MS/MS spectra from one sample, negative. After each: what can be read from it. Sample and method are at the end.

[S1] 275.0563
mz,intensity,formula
275.0560,999,C14H11O6- precursor
137.0245,943,C7H5O3-
125.0246,436,C6H5O3-
229.0507,394,C13H9O4- (loss of CH2O2)
207.0664,350,
109.0296,339,C6H5O2-
257.0457,292,C14H9O5- (loss of H2O)
187.0402,253,C11H7O3- (loss of C3H4O3)
189.0556,221,C11H9O3- (loss of C3H2O3)
159.0452,205,C10H7O2-
83.0140,193,C4H3O2-
147.0453,134,C9H7O2-
191.0350,134,C10H7O4- (loss of C4H4O2)
169.0659,132,C12H9O-
149.0246,130,C8H5O3-
185.0608,125,C12H9O2- (loss of C2H2O4)
213.0554,121,C13H9O3- (loss of CH2O3)
161.0609,118,C10H9O2-
171.0454,107,C11H7O2-
150.0324,101,C8H6O3-•
167.0506,96,C12H7O-
163.0401,86,C9H7O3-
203.0351,85,C11H7O4- (loss of C3H4O2)
233.0452,82,C12H9O5- (loss of C2H2O)
231.0657,79,C13H11O4- (loss of CO2)
151.0402,76,C8H7O3-
195.0453,75,C13H7O2- (loss of CH4O4)
143.0502,70,C10H7O-
Interpretation: The ion is C14H11O6-. Confidence 1.00. CE 27.5.

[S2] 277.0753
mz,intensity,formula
127.0589,999,C7H11S-
145.0695,768,C7H13OS-
90.9861,605,C2H3O2S-
74.9910,514,C2H3OS-
215.0746,315,C10H15O3S- (loss of CH2O3)
87.0089,215,C3H3O3-
189.0592,205,C8H13O3S- (loss of C3H4O3)
179.0020,193,C5H7O5S- (loss of C6H10O)
277.0755,155,C11H17O6S- precursor
89.0034,114,
233.0852,105,C10H17O4S- (loss of CO2)
160.9882,94,
58.9962,69,C2H3S-
69.0171,62,
69.0213,61,
232.9727,61,
135.0123,55,C4H7O3S-
72.9753,45,C2HOS-
98.0196,45,
Interpretation: Likely formula C11H18O6S ([M-H]-, ion C11H17O6S-). Confidence 0.97. CE 27.5.

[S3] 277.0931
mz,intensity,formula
71.0138,999,C3H3O2-
101.0245,553,C4H5O3-
115.0402,481,C5H7O3-
85.0295,477,C4H5O2-
59.0138,435,C2H3O2-
113.0246,382,C5H5O3-
73.0295,278,C3H5O2-
161.0457,277,C6H9O5-
83.0139,166,C4H3O2-
99.0088,154,C4H3O3-
277.0921,149,C11H17O8- precursor
89.0244,108,C3H5O3-
134.9707,103,
233.1029,94,C10H17O6- (loss of CO2)
95.0138,86,C5H3O2-
159.0302,76,C6H7O5-
55.0187,72,C3H3O-
78.9592,66,
72.9932,61,C2HO3-
57.0344,50,C3H5O-
119.0354,47,C4H7O4-
71.0503,46,C4H7O-
87.0089,42,C3H3O3-
97.0295,40,C5H5O2-
Interpretation: The ion is C11H17O8-. Confidence 1.00. CE 27.5.

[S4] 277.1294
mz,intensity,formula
277.1294,999,C12H21O7- precursor
233.1396,390,C11H21O5- (loss of CO2)
259.1189,216,C12H19O6- (loss of H2O)
201.1134,174,C10H17O4- (loss of C2H4O3)
171.1026,137,C9H15O3-
215.1288,103,C11H19O4- (loss of CH2O3)
59.0138,69,C2H3O2-
213.1132,59,C11H17O4- (loss of CH2O2 + H2O)
155.1076,53,C9H15O2-
125.0247,50,C6H5O3-
197.1191,46,C11H17O3- (loss of CH4O4)
120.9966,45,
185.1181,43,C10H17O3- (loss of C2H4O4)
167.0352,41,
137.0245,40,C7H5O3-
215.0718,34,
73.0294,30,C3H5O2-
259.0609,30,
146.0826,26,
205.0510,26,
72.9930,24,C2HO3-
233.0095,24,
125.0973,22,C8H13O-
161.0244,21,C9H5O3-
165.0204,21,
109.0294,20,C6H5O2-
143.1075,19,C8H15O2-
147.0450,19,C9H7O2-
Interpretation: Likely formula C12H22O7 ([M-H]-, ion C12H21O7-). Confidence 1.00. CE 27.5.

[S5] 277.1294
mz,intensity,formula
277.1294,999,C12H21O7- precursor
233.1396,390,C11H21O5- (loss of CO2)
259.1189,216,C12H19O6- (loss of H2O)
201.1134,174,C10H17O4- (loss of C2H4O3)
171.1026,137,C9H15O3-
215.1288,103,C11H19O4- (loss of CH2O3)
59.0138,69,C2H3O2-
213.1132,59,C11H17O4- (loss of CH2O2 + H2O)
155.1076,53,C9H15O2-
125.0247,50,C6H5O3-
197.1191,46,C11H17O3- (loss of CH4O4)
120.9966,45,
185.1181,43,C10H17O3- (loss of C2H4O4)
167.0352,41,
137.0245,40,C7H5O3-
215.0718,34,
73.0294,30,C3H5O2-
259.0609,30,
146.0826,26,
205.0510,26,
72.9930,24,C2HO3-
233.0095,24,
125.0973,22,C8H13O-
161.0244,21,C9H5O3-
165.0204,21,
109.0294,20,C6H5O2-
143.1075,19,C8H15O2-
147.0450,19,C9H7O2-
Interpretation: Likely formula C12H22O7 ([M-H]-, ion C12H21O7-). Confidence 1.00. CE 27.5.

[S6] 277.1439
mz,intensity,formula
277.1446,999,C16H21O4- precursor
193.0870,151,C11H13O3- (loss of C5H8O)
233.1549,79,C15H21O2- (loss of CO2)
125.0609,65,C7H9O2-
231.1391,65,C15H19O2- (loss of CH2O2)
219.0661,46,C12H11O4- (loss of C4H10)
149.0974,37,C10H13O-
247.0974,32,C14H15O4- (loss of C2H6)
95.0505,30,C6H7O-
233.0813,27,C13H13O4- (loss of C3H8)
137.0972,26,C9H13O-
151.0767,25,C9H11O2-
204.0425,21,
259.1344,21,C16H19O3- (loss of H2O)
205.0503,19,C11H9O4- (loss of C5H12)
207.1025,18,C12H15O3- (loss of C4H6O)
111.0452,17,C6H7O2-
79.0189,16,C5H3O-
175.0767,16,C11H11O2-
59.0137,15,C2H3O2-
138.0322,15,
89.0035,14,
125.0970,13,C8H13O-
177.1290,12,C12H17O-
107.0867,11,C8H11-
119.0502,10,C8H7O-
133.0663,10,C9H9O-
165.0918,10,C10H13O2-
Interpretation: The ion is C16H21O4-. Confidence 1.00. CE 27.5.

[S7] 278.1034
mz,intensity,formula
119.0504,999,C8H7O-
145.0297,609,C9H5O2-
132.0668,483,C5H10NO3-
278.1033,412,C14H16NO5- precursor
158.0460,168,C6H8NO4-
86.0612,131,C4H8NO-
117.0347,66,C8H5O-
Interpretation: The ion is C14H16NO5-. Confidence 1.00. CE 27.5.

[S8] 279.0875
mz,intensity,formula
279.0881,999,C14H15O6- precursor
251.0927,351,C13H15O5- (loss of CO)
123.0818,276,C8H11O-
209.0822,273,C11H13O4- (loss of C3H2O2)
111.0453,242,C6H7O2-
165.0923,136,C10H13O2-
111.0090,113,C5H3O3-
221.0822,109,C12H13O4- (loss of C2H2O2)
235.0614,106,C12H11O5- (loss of C2H4O)
123.0454,104,C7H7O2-
235.0975,101,C13H15O4- (loss of CO2)
167.0715,82,C9H11O3-
95.0503,71,C6H7O-
153.0560,62,C8H9O3-
83.0139,44,C4H3O2-
191.0712,37,C11H11O3- (loss of C3H4O3)
109.0661,35,C7H9O-
189.0924,35,C12H13O2- (loss of C2H2O4)
233.0820,35,C13H13O4- (loss of CH2O2)
85.0660,34,C5H9O-
205.0871,34,C12H13O3- (loss of C2H2O3)
97.0295,33,C5H5O2-
147.0815,33,C10H11O-
139.0401,32,C7H7O3-
179.0711,32,C10H11O3-
79.0189,31,C5H3O-
220.0377,31,
121.0661,30,C8H9O-
Interpretation: The ion is C14H15O6-. Confidence 1.00. CE 27.5.

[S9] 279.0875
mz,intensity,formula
167.0351,999,C8H7O4-
99.0453,185,C5H7O2-
81.0346,183,C5H5O-
95.0503,77,C6H7O-
123.0454,66,C7H7O2-
97.0296,54,C5H5O2-
125.0246,42,C6H5O3-
139.0403,42,C7H7O3-
Interpretation: The ion is C14H15O6-. Likely class: Organooxygen compounds. Confidence 0.98. CE 27.5.

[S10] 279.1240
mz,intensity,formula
279.1240,999,C15H19O5- precursor
209.0821,305,C11H13O4- (loss of C4H6O)
123.0817,235,C8H11O-
111.0453,147,C6H7O2-
193.1235,110,C12H17O2- (loss of C3H2O3)
221.0821,85,C12H13O4- (loss of C3H6O)
165.0921,82,C10H13O2-
167.0713,80,C9H11O3-
235.1340,74,C14H19O3- (loss of CO2)
237.1128,46,C13H17O4- (loss of C2H2O)
208.0735,34,C11H12O4-•
164.0841,31,C10H12O2-•
95.0503,27,C6H7O-
139.0402,27,C7H7O3-
261.1133,26,C15H17O4- (loss of H2O)
109.0659,25,C7H9O-
87.0453,24,C4H7O2-
125.0606,24,C7H9O2-
217.1230,24,C14H17O2- (loss of CH2O3)
166.0272,23,
85.0659,21,C5H9O-
179.1079,17,C11H15O2-
57.0344,16,C3H5O-
193.0506,16,C10H9O4- (loss of C5H10O)
121.0659,15,C8H9O-
220.1098,14,
79.0190,13,C5H3O-
83.0505,13,C5H7O-
Interpretation: The ion is C15H19O5-. Likely class: Organooxygen compounds. Confidence 1.00. CE 27.5.

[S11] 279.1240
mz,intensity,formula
279.1239,999,C15H19O5- precursor
233.1183,154,C14H17O3- (loss of CH2O2)
111.0452,140,C6H7O2-
123.0818,113,C8H11O-
261.1130,92,C15H17O4- (loss of H2O)
235.0612,60,C12H11O5- (loss of C3H8)
209.0822,56,C11H13O4- (loss of C4H6O)
165.0921,26,C10H13O2-
163.0766,21,C10H11O2-
147.0818,20,C10H11O-
235.1344,19,C14H19O3- (loss of CO2)
193.0141,16,C9H5O5- (loss of C6H14)
217.1237,16,C14H17O2- (loss of CH2O3)
220.0381,16,
167.0712,15,C9H11O3-
237.1137,14,C13H17O4- (loss of C2H2O)
79.0189,12,C5H3O-
191.0709,12,C11H11O3- (loss of C4H8O2)
139.0402,10,C7H7O3-
215.1072,10,C14H15O2- (loss of CH2O2 + H2O)
95.0501,9,C6H7O-
166.0274,8,
87.0454,7,C4H7O2-
109.0652,7,C7H9O-
Interpretation: The ion is C15H19O5-. Confidence 1.00. CE 27.5.

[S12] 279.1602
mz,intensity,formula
261.1496,999,C16H21O3- (loss of H2O)
217.1599,436,C15H21O- (loss of CH2O3)
279.1601,367,C16H23O4- precursor
109.0659,320,C7H9O-
111.0452,281,C6H7O2-
163.1131,207,C11H15O-
71.0502,158,C4H7O-
127.0767,138,C7H11O2-
59.0139,96,C2H3O2-
95.0503,91,C6H7O-
181.0871,67,C10H13O3- (loss of C6H10O)
262.1530,61,
149.0972,59,C10H13O-
83.0503,54,C5H7O-
223.1341,54,C13H19O3- (loss of C3H4O)
179.1443,53,C12H19O-
98.0376,51,
123.0818,51,C8H11O-
111.0815,48,C7H11O-
135.0815,44,C9H11O-
121.0661,42,C8H9O-
167.1079,41,C10H15O2-
Interpretation: Likely formula C16H24O4 ([M-H]-, ion C16H23O4-). Confidence 1.00. CE 27.5.
Chance of each structure for C16H24O4 [M-H]-: CCC(O)C=CC1CCC(=O)C1CC=CCCC(=O)O: 39%; none of these: 61%

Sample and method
Organism listed for the study: Callistemon rigidus
Acquired on: Q Exactive
Dataset: Reference metabolome of Callistemon rigidus, several tissues, redundant spectra removed
